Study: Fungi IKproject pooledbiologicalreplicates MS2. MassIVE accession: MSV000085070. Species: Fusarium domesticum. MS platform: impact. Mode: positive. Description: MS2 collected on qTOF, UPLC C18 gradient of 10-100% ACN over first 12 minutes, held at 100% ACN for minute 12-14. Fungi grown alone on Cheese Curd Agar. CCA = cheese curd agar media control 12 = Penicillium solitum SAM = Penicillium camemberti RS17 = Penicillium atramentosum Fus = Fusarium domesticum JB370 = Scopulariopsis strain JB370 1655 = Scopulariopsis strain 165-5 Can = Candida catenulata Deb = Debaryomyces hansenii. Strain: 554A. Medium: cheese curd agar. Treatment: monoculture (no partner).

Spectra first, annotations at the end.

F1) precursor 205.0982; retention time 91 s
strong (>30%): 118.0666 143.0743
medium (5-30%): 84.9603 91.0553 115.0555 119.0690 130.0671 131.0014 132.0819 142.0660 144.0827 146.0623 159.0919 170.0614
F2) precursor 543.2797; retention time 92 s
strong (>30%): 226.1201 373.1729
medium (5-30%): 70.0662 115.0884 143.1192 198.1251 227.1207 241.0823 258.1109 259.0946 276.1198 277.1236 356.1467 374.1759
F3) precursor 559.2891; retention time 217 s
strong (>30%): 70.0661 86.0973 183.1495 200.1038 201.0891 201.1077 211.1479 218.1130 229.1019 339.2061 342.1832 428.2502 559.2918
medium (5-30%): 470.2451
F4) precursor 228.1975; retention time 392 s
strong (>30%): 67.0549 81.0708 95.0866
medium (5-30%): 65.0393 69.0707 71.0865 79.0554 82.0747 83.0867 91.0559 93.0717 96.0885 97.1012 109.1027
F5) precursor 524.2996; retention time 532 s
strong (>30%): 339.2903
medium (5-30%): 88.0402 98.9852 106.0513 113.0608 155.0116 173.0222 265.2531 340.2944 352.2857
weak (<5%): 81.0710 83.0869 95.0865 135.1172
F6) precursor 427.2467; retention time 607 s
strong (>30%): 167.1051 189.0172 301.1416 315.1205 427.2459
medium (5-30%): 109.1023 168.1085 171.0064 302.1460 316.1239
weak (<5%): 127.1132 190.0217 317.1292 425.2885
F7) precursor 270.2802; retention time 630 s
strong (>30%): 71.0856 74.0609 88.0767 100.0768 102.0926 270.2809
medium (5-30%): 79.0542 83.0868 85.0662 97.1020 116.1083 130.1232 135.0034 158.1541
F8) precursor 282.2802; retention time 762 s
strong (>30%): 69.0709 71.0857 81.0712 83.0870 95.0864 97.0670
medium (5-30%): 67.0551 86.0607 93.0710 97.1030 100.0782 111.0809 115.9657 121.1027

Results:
F1 (205.0982): Formula C11H12N2O2, ion [M+H]+. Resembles Tryptophan (NC(Cc1c[nH]c2ccccc12)C(=O)O) but not peak for peak; possibly an isomer.
Assigned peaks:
91.0553 = C7H7+ (C4H6N2O2 lost)
115.0555 = C9H7+ (C2H6N2O2 lost)
118.0666 = C8H8N+ (C3H5NO2 lost)
132.0819 = C9H10N+ (C2H3NO2 lost)
142.0660 = C10H8N+ (CH5NO2 lost)
143.0743 = C10H9N+•
F2 (543.2797): C23H39N6O9+; most likely C23H38N6O9 as [M+H]+. No structure assigned.
Assigned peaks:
70.0662 = C4H8N+
143.1192 = C7H15N2O+
198.1251 = C9H16N3O2+
226.1201 = C10H16N3O3+
276.1198 = C10H18N3O6+
356.1467 = C15H22N3O7+ (C8H17N3O2 lost)
373.1729 = C15H25N4O7+ (C8H14N2O2 lost)
Candidates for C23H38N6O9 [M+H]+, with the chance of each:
CCC(C)C(NC(=O)CN)C(=O)N1CCCC1C(=O)NC(CCC(N)=O)C(=O)NC(CCC(=O)O)C(=O)O (in silico): 12%
CC(C)CC(NC(=O)CN)C(=O)N1CCCC1C(=O)NC(CCC(N)=O)C(=O)NC(CCC(=O)O)C(=O)O (in silico): 9%
not listed: 79%
F3 (559.2891): C24H43N6O7S+; most likely C24H42N6O7S as [M+H]+. No structure assigned. Confidence 0.94.
Assigned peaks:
70.0661 = C4H8N+
86.0973 = C5H12N+
183.1495 = C10H19N2O+
200.1038 = C8H14N3O3+
201.1077 = C9H17N2OS+
211.1479 = C16H19+
470.2451 = C21H36N5O5S+ (C3H7NO2 lost)
559.2918 = C24H43N6O7S+ (precursor)
Candidates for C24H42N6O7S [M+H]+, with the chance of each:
CCC(C)C(NC(=O)C1CCCN1C(=O)C(N)CCSC)C(=O)NC(CCC(N)=O)C(=O)NC(C)C(=O)O: 29%
CSCCC(N)C(=O)N1CCCC1C(=O)NC(CC(C)C)C(=O)NC(CCC(N)=O)C(=O)NC(C)C(=O)O (in silico): 5%
not listed: 66%
F4 (228.1975): The ion is C13H26NO2+. Class: Fatty Acyls. Confidence 1.00.
Assigned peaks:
65.0393 = C5H5+ (C8H21NO2 lost)
67.0549 = C5H7+ (C8H19NO2 lost)
69.0707 = C5H9+ (C8H17NO2 lost)
71.0865 = C5H11+ (C8H15NO2 lost)
79.0554 = C6H7+ (C7H19NO2 lost)
81.0708 = C6H9+ (C7H17NO2 lost)
83.0867 = C6H11+ (C7H15NO2 lost)
95.0866 = C7H11+ (C6H15NO2 lost)
97.1012 = C7H13+ (C6H13NO2 lost)
109.1027 = C8H13+ (C5H13NO2 lost)
F5 (524.2996): C24H46NO9P, [M+H]+: LPS 18:1 or an isomer (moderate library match). (lysophosphatidylserine).
Assigned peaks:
81.0710 = C6H9+
88.0402 = C3H6NO2+
98.9852 = H4O4P+
106.0513 = C3H8NO3+
155.0116 = C3H8O5P+
173.0222 = C3H10O6P+
265.2531 = C18H33O+
339.2903 = C21H39O3+ (C3H8NO6P lost)
352.2857 = C21H38NO3+ (C3H9O6P lost)
F6 (427.2467): C24H36NaO5+; most likely C24H36O5 as [M+Na]+. No structure assigned. Class: Benzene and substituted derivatives.
Assigned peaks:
109.1023 = C8H13+
167.1051 = C8H16NaO2+
189.0172 = C8H6NaO4+
301.1416 = C16H22NaO4+ (C8H14O lost)
315.1205 = C16H20NaO5+ (C8H16 lost)
427.2459 = C24H36NaO5+ (precursor)
Candidates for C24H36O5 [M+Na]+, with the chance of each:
CCCCC(CC)COC(=O)c1ccccc1C(=O)OCC(CC)CCC(C)=O (in silico): 8%
2-O-octanoyl 1-O-octyl benzene-1,2-dicarboxylate, CCCCCCCCOC(=O)c1ccccc1C(=O)OC(=O)CCCCCCC: 5%
not listed: 87%
F7 (270.2802): C17H36NO+; most likely C17H35NO as [M+H]+. No structure assigned. Confidence 0.99.
Assigned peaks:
71.0856 = C5H11+ (C12H25NO lost)
74.0609 = C3H8NO+ (C14H28 lost)
79.0542 = C6H7+ (C11H29NO lost)
83.0868 = C6H11+ (C11H25NO lost)
85.0662 = C5H9O+ (C12H27N lost)
88.0767 = C4H10NO+ (C13H26 lost)
97.1020 = C7H13+ (C10H23NO lost)
100.0768 = C5H10NO+ (C12H26 lost)
102.0926 = C5H12NO+ (C12H24 lost)
116.1083 = C6H14NO+ (C11H22 lost)
130.1232 = C7H16NO+ (C10H20 lost)
158.1541 = C9H20NO+ (C8H16 lost)
270.2809 = C17H36NO+ (precursor)
Candidates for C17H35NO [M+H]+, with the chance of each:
Heptadecanamide, CCCCCCCCCCCCCCCCC(N)=O: 28%
not listed: 72%
F8 (282.2802): The ion is C18H36NO+. Confidence 0.98.
Assigned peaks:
67.0551 = C5H7+
69.0709 = C5H9+
71.0857 = C5H11+
81.0712 = C6H9+
83.0870 = C6H11+ (C12H25NO lost)
86.0607 = C4H8NO+ (C14H28 lost)
93.0710 = C7H9+ (C11H27NO lost)
95.0864 = C7H11+ (C11H25NO lost)
111.0809 = C7H11O+ (C11H25N lost)
121.1027 = C9H13+ (C9H23NO lost)
